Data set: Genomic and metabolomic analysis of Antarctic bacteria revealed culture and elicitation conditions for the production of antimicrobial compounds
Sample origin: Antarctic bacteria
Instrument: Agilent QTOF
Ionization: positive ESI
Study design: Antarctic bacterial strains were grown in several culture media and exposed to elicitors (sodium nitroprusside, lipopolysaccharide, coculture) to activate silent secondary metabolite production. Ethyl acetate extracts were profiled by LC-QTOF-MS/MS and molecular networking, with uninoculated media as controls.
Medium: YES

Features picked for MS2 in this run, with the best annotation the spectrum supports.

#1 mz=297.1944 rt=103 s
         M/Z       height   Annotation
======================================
      51.021          227      C4H3+
      65.038          885      C5H5+
      68.046          159
      77.038          999      C6H5+
      80.049          260     C5H6N+
      81.059          197
      91.052          618
      92.047          367
      93.056          162
     108.067          211
     139.049          217
     151.054          179     C12H7+
     154.061          209
     166.063          257    C12H8N+
     167.072          404
     168.075          256
     178.062          324
     195.077          139
Call: C19H25N2O+; most likely C19H24N2O as [M+H]+. No structure assigned.

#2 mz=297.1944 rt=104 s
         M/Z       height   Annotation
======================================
      65.038          715      C5H5+
      66.046          150
      77.037          470      C6H5+
      80.048          420     C5H6N+
      91.053          999      C7H7+
      92.052          190
     104.045          196
     117.056          151
     118.064          142     C8H8N+
     128.047          182
     129.057          143
     134.058          143
     139.052          245     C11H7+
     140.050          301    C10H6N+
     166.061          221
     167.068          510
     168.077          247
     178.060          262
Call: C19H25N2O+; most likely C19H24N2O as [M+H]+. No structure assigned.

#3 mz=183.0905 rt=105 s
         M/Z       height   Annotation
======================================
      51.022          999      C4H3+
      52.030          381
      63.022          324      C5H3+
      75.021          154
      76.030          173
      77.038          859      C6H5+
      79.043          214
      88.029          186
      89.037          581 C7H5+ (loss of C5H6N2)
      90.036          151
     113.037          555
     115.053          222 C9H7+ (loss of C3H4N2)
     127.055          287 C10H7+ (loss of C2H4N2)
     128.058          453
     139.051          347
     140.049          222 C10H6N+ (loss of C2H5N)
     141.054          156
     154.067          256
Call: C12H11N2+; most likely C12H10N2 as [M+H]+. No structure assigned.

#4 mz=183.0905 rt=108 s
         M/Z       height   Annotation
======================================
      51.022          776      C4H3+
      63.022          999      C5H3+
      75.021          523
      76.014          460
      77.036          509
      78.043          455
      80.049          509     C5H6N+
      87.021          567
      88.029          545
      89.038          889 C7H5+ (loss of C5H6N2)
     102.031          515
     113.036          659
     114.031          538
     127.054          570 C10H7+ (loss of C2H4N2)
     128.054          565
     139.054          637 C11H7+ (loss of CH4N2)
     140.049          787 C10H6N+ (loss of C2H5N)
     164.044          441
Call: C12H11N2+; most likely C12H10N2 as [M+H]+. No structure assigned.
Candidates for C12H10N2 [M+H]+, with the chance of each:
5,10-dihydrophenazine, c1ccc2c(c1)Nc1ccccc1N2, p=0.07
9H-carbazol-3-amine, Nc1ccc2[nH]c3ccccc3c2c1, p=0.05
something else, p=0.88

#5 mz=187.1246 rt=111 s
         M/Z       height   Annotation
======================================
      55.053          718      C4H7+
      56.047           97
      59.989          169     CH2NS+
      63.021           94
      71.989          283    C2H2NS+
      72.997          999
      74.990           73
      77.036          144
     127.038           48
Call: C9H19N2S+; most likely C9H18N2S as [M+H]+. No structure assigned.

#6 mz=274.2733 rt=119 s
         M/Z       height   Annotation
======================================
      55.041          205
      55.054           61      C4H7+
      56.048          124     C3H6N+
      57.068          332      C4H9+
      58.067          153
      68.050          132     C4H6N+
      70.064          999     C4H8N+
      71.066           78
      88.074           86
Call: Level 3: C16H35NO2 | [M+H]+ | Lauryldiethanolamine or isomer | CCCCCCCCCCCCN(CCO)CCO Branching and double-bond position are not determined by this spectrum.

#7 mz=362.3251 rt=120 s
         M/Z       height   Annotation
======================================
      55.053          388      C4H7+
      56.048           73     C3H6N+
      57.050          121
      57.070          636      C4H9+
      58.064          336     C3H8N+
      68.051          140     C4H6N+
      70.064          999     C4H8N+
      71.069           73
      71.084           75     C5H11+
      72.041           73
      72.079           60    C4H10N+
      89.077           41
      91.050          130
      94.062           79
     102.090           48   C5H12NO+
     167.063           45
     173.078           60
Call: C20H44NO4+; most likely C20H43NO4 as [M+H]+. No structure assigned.
Candidates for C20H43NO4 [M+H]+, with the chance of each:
CCCCCCCCCCCCN(CCOCCO)CCOCCO, p=0.22
CCCCCCCCCCCCOCCOCCN(CCO)CCO (in silico), p=0.05
something else, p=0.73

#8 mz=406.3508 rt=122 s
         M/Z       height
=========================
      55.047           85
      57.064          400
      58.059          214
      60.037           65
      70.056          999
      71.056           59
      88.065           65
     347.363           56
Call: No annotation.

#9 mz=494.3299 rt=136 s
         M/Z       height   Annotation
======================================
      55.016          168     C3H3O+
      55.053          999      C4H7+
      57.033          226     C3H5O+
      67.054           50      C5H7+
      69.069          470      C5H9+
      70.072           45
      71.048          719     C4H7O+
      73.026           99
      73.051           43
      79.053           43      C6H7+
      81.070           79      C6H9+
      83.048           81     C5H7O+
      83.085          217     C6H11+
      85.027          405    C4H5O2+
      93.069           75      C7H9+
      95.084           56
      97.099          131     C7H13+
     107.084           77     C8H11+
Call: C24H48NO9+; most likely C24H44O9 as [M+NH4]+. No structure assigned.

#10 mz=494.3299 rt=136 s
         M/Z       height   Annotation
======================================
      55.017          170     C3H3O+
      55.054          999      C4H7+
      57.033          461     C3H5O+
      59.048          109     C3H7O+
      67.052           87      C5H7+
      69.034          108     C4H5O+
      69.069          425      C5H9+
      71.048          760     C4H7O+
      79.050           67
      81.069          124      C6H9+
      83.049           62     C5H7O+
      83.085          262     C6H11+
      85.030          224    C4H5O2+
      97.064          109     C6H9O+
      97.098          226
     107.082          138
     109.103           56
     135.113           58
Call: C24H48NO9+; most likely C24H44O9 as [M+NH4]+. No structure assigned.

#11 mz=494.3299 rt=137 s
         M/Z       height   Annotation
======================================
      55.016          570     C3H3O+
      55.053          884      C4H7+
      57.033          347     C3H5O+
      59.049           90     C3H7O+
      69.069          460      C5H9+
      71.049          999     C4H7O+
      73.027          211    C3H5O2+
      79.052          249      C6H7+
      81.071          352      C6H9+
      83.085          378     C6H11+
      84.085          102
      85.027          728    C4H5O2+
      85.063           74     C5H9O+
      93.066          103
      97.063           84     C6H9O+
      97.102          232     C7H13+
     107.084          169     C8H11+
     111.044           77    C6H7O2+
Call: C24H48NO9+; most likely C24H44O9 as [M+NH4]+. No structure assigned.

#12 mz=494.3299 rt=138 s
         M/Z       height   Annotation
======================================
      55.016          105     C3H3O+
      55.053          999      C4H7+
      57.032          345     C3H5O+
      69.069          332      C5H9+
      71.048          614     C4H7O+
      72.053          117
      79.053          118      C6H7+
      81.071          101      C6H9+
      83.086          144     C6H11+
      84.088          108
      85.026          276
      93.069           82      C7H9+
      95.085           71     C7H11+
      97.063          112     C6H9O+
      97.100          126     C7H13+
     107.083          101
     111.116           67     C8H15+
     125.099           75
Call: C24H48NO9+; most likely C24H44O9 as [M+NH4]+. No structure assigned.

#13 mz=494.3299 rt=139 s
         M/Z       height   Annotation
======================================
      53.038          154      C4H5+
      55.015          492
      55.054          999      C4H7+
      57.032          470     C3H5O+
      57.069          109      C4H9+
      68.056           98
      69.069          581      C5H9+
      71.049          857     C4H7O+
      72.051          150
      79.052          109      C6H7+
      81.067          151
      83.047          107
      83.084          480     C6H11+
      85.028          655    C4H5O2+
      93.066          221
      97.099          335
     145.073          115
     199.120          126
Call: C24H48NO9+; most likely C24H44O9 as [M+NH4]+. No structure assigned.

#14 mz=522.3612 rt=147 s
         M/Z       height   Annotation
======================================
      55.054          464      C4H7+
      57.033          383     C3H5O+
      57.070          127      C4H9+
      67.053          140      C5H7+
      69.070          999      C5H9+
      70.073          118
      71.049          765     C4H7O+
      79.054           79      C6H7+
      81.068          118      C6H9+
      83.084          123     C6H11+
      85.027          539    C4H5O2+
      87.042           61    C4H7O2+
      93.070          188      C7H9+
      95.083          123
      97.063          168
     107.084          187     C8H11+
     109.097           90
     135.115           99    C10H15+
Call: C26H52NO9+; most likely C26H48O9 as [M+NH4]+. No structure assigned.
Candidates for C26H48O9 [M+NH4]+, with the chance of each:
Rha-C10-C10, CCCCCCCC(CC(=O)O)OC(=O)CC(CCCCCCC)OC1OC(C)C(O)C(O)C1O, p=0.30
something else, p=0.70

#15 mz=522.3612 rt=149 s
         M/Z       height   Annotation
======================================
      55.016          123     C3H3O+
      55.053          358      C4H7+
      57.032          165     C3H5O+
      57.068          106      C4H9+
      59.048           53     C3H7O+
      67.054           87      C5H7+
      69.069          999      C5H9+
      71.048          711     C4H7O+
      79.051           64
      81.069           96      C6H9+
      83.047          149
      83.084           61     C6H11+
      85.028          298    C4H5O2+
      93.068          112
      95.084           83     C7H11+
      97.063           71     C6H9O+
     107.083           67
     135.115           72
Call: C26H52NO9+; most likely C26H48O9 as [M+NH4]+. No structure assigned.
Candidates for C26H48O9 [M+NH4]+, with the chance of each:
Rha-C10-C10, CCCCCCCC(CC(=O)O)OC(=O)CC(CCCCCCC)OC1OC(C)C(O)C(O)C1O, p=0.30
something else, p=0.70

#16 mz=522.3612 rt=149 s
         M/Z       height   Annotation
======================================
      55.017          183     C3H3O+
      55.054          740      C4H7+
      57.033          513     C3H5O+
      57.069          136      C4H9+
      69.069          902      C5H9+
      70.074          102
      71.048          999     C4H7O+
      79.053          141      C6H7+
      81.067          204
      83.048          290     C5H7O+
      83.084          245     C6H11+
      85.028          662    C4H5O2+
      93.069          141      C7H9+
      95.084          152     C7H11+
      97.064          243     C6H9O+
     107.083          330
     111.044          110    C6H7O2+
     135.119          126
Call: C26H52NO9+; most likely C26H48O9 as [M+NH4]+. No structure assigned.
Candidates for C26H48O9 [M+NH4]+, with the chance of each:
Rha-C10-C10, CCCCCCCC(CC(=O)O)OC(=O)CC(CCCCCCC)OC1OC(C)C(O)C(O)C1O, p=0.30
something else, p=0.70

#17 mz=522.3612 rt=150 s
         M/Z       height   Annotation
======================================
      55.054          417      C4H7+
      56.059          110
      57.032          115     C3H5O+
      59.049           83     C3H7O+
      67.053           77      C5H7+
      69.068          999      C5H9+
      70.072           94
      71.048          656     C4H7O+
      79.053           75      C6H7+
      81.069           90      C6H9+
      83.047           81
      83.083          147
      85.026          505    C4H5O2+
      93.070          163      C7H9+
      95.081          124
      97.063          205     C6H9O+
     107.084          194     C8H11+
     237.095           77   C9H17O7+
Call: C26H52NO9+; most likely C26H48O9 as [M+NH4]+. No structure assigned. Class: Fatty Acyls.
Candidates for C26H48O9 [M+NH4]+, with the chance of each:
Rha-C10-C10, CCCCCCCC(CC(=O)O)OC(=O)CC(CCCCCCC)OC1OC(C)C(O)C(O)C1O, p=0.30
something else, p=0.70

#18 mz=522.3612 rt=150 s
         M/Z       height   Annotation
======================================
      55.016           44
      55.053          280      C4H7+
      57.033          316     C3H5O+
      57.067          121
      67.055          117      C5H7+
      69.069          999      C5H9+
      71.048          578     C4H7O+
      71.082           96
      73.027           45    C3H5O2+
      75.044           67    C3H7O2+
      83.047          144
      83.084           55     C6H11+
      85.028          254    C4H5O2+
      87.080           59    C5H11O+
      93.067           98
      97.063          239     C6H9O+
     107.084           73     C8H11+
     135.114           49
Call: C26H52NO9+; most likely C26H48O9 as [M+NH4]+. No structure assigned.
Candidates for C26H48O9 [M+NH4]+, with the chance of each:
Rha-C10-C10, CCCCCCCC(CC(=O)O)OC(=O)CC(CCCCCCC)OC1OC(C)C(O)C(O)C1O, p=0.30
something else, p=0.70

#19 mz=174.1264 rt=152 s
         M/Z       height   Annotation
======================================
      50.014          127
      51.023          689      C4H3+
      52.030           89
      63.021          161      C5H3+
      65.038          999      C5H5+
      67.035          176
      75.020          226
      76.026           74
      77.038          839 C6H5+ (loss of C6H11N)
      79.038           83
      89.038          442 C7H5+ (loss of C5H11N)
      90.044           84
      91.052          144
      92.054          123
     102.045           86
     103.053          270 C8H7+ (loss of C4H9N)
     115.054          537 C9H7+ (loss of C3H9N)
     140.052          125
Call: Ion formula C12H16N+; adduct and structure open.

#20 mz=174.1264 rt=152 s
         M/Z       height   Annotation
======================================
      51.022          934      C4H3+
      52.027          318
      63.022          607      C5H3+
      65.038          999      C5H5+
      66.047          198
      75.022          481
      77.039          671 C6H5+ (loss of C6H11N)
      87.019          131
      89.038          490 C7H5+ (loss of C5H11N)
      90.043          202
      91.055          491 C7H7+ (loss of C5H9N)
      92.052          172
     102.048          319
     115.054          484 C9H7+ (loss of C3H9N)
     116.057          208
     127.051          156
     130.061          199
     139.053          187
Call: Ion formula C12H16N+; adduct and structure open.

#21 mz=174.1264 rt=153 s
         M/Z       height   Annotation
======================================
      51.023          822      C4H3+
      63.022          243      C5H3+
      64.027           86
      65.036          518
      75.021          147
      77.038          999 C6H5+ (loss of C6H11N)
      89.037          737 C7H5+ (loss of C5H11N)
      90.043          220
      91.051          117
     101.037          156 C8H5+ (loss of C4H11N)
     103.050          105
     114.032          104
     115.055          480 C9H7+ (loss of C3H9N)
     117.057          110
     128.051          249
     129.058          211
     130.067          157
     156.078           90
Call: Ion formula C12H16N+; adduct and structure open.

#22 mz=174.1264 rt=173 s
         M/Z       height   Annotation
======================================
      51.022          415      C4H3+
      52.025           67
      62.013          106
      63.021          437      C5H3+
      64.027           67
      65.038          566      C5H5+
      74.011          112
      77.038          999 C6H5+ (loss of C6H11N)
      78.038           68
      85.009           89
      89.038          291 C7H5+ (loss of C5H11N)
      90.049           92
      91.053          207 C7H7+ (loss of C5H9N)
     101.038          133 C8H5+ (loss of C4H11N)
     103.054           73 C8H7+ (loss of C4H9N)
     115.054          261 C9H7+ (loss of C3H9N)
     116.052           77
     126.042           61
Call: Ion formula C12H16N+; adduct and structure open.

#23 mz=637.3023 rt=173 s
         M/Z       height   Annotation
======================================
      55.053          135      C4H7+
      57.069          999      C4H9+
      65.038          133      C5H5+
      69.070           69      C5H9+
      83.049          521     C5H7O+
      84.054           52
      91.052          163
      98.983           83
     105.068           82
     119.082           60
     129.071           58
     141.070           92     C11H9+
     147.115          404
     148.116           56
     151.014          120
     163.014          137
     175.014          195
     337.021          115
Call: C23H46N6NaO13+ fits the precursor and fragments; [M+Na]+ of C23H46N6O13. Structure not assigned.

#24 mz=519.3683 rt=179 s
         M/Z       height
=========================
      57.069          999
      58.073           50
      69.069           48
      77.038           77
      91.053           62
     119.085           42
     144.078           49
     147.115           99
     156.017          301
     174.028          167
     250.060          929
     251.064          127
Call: Unknown.

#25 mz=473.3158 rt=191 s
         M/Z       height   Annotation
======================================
      57.069          999      C4H9+
      58.072           62
      77.039          301      C6H5+
      78.039           51
      91.055          131      C7H7+
     105.068           80      C8H9+
     117.067           86
     119.080           46
     132.090           79
     148.116           43
     155.024          418
     161.129           48
     173.030          100
     249.063          178
Call: Ion formula C29H46O3P+; adduct and structure open.

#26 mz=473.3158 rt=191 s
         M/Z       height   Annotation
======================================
      57.070          999      C4H9+
      71.085           89     C5H11+
      77.038          280      C6H5+
      91.052          252      C7H7+
      93.064           53
      95.083          107
     105.033          132
     147.113           83
     152.064           83
     153.064           70
     155.024          374
     156.025           96
     173.033          137
     184.101           99
     249.065          293 C13H14O3P+
     250.066          153
     266.186           71
     348.265           59
Call: C29H46O3P+; most likely C29H45O3P as [M+H]+. No structure assigned.
Candidates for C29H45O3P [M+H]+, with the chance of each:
CC(C)(C)c1ccc(OP(C)(=O)Oc2ccc(C(C)(C)C)cc2C(C)(C)C)c(C(C)(C)C)c1, p=0.30
bis(2,4-ditert-butylphenyl) methyl phosphite, COP(Oc1ccc(C(C)(C)C)cc1C(C)(C)C)Oc1ccc(C(C)(C)C)cc1C(C)(C)C, p=0.27
bis[4-tert-butyl-2-(2-methylpropyl)phenyl] methyl phosphite, COP(Oc1ccc(C(C)(C)C)cc1CC(C)C)Oc1ccc(C(C)(C)C)cc1CC(C)C, p=0.05
Cc1cc(C(C)(C)C)cc(C(C)(C)C)c1OP(O)Oc1ccc(C(C)(C)C)cc1C(C)(C)C, p=0.04
something else, p=0.34

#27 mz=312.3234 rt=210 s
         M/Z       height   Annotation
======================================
      55.016          326
      55.052          219      C4H7+
      57.033           71     C3H5O+
      57.069          115      C4H9+
      69.031          144
      69.070           61      C5H9+
      71.066           42
      72.044          999    C3H6NO+
      72.081           58    C4H10N+
      73.052           85
     100.075          296   C5H10NO+
     180.058           94
Call: C20H42NO+; most likely C20H41NO as [M+H]+. No structure assigned. Class: Fatty Acyls.
Candidates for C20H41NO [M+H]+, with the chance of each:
N,N-dimethyloctadecanamide, CCCCCCCCCCCCCCCCCC(=O)N(C)C, p=0.43
something else, p=0.57

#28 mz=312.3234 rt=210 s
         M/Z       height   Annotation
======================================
      55.016          161     C3H3O+
      55.053          173      C4H7+
      57.031          148
      57.070          396      C4H9+
      72.044          999    C3H6NO+
      82.065           60     C5H8N+
      87.065          234
     100.074          358   C5H10NO+
     105.028           61
     280.077           41
Call: C20H42NO+; most likely C20H41NO as [M+H]+. No structure assigned.
Candidates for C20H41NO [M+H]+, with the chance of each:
N,N-dimethyloctadecanamide, CCCCCCCCCCCCCCCCCC(=O)N(C)C, p=0.43
something else, p=0.57
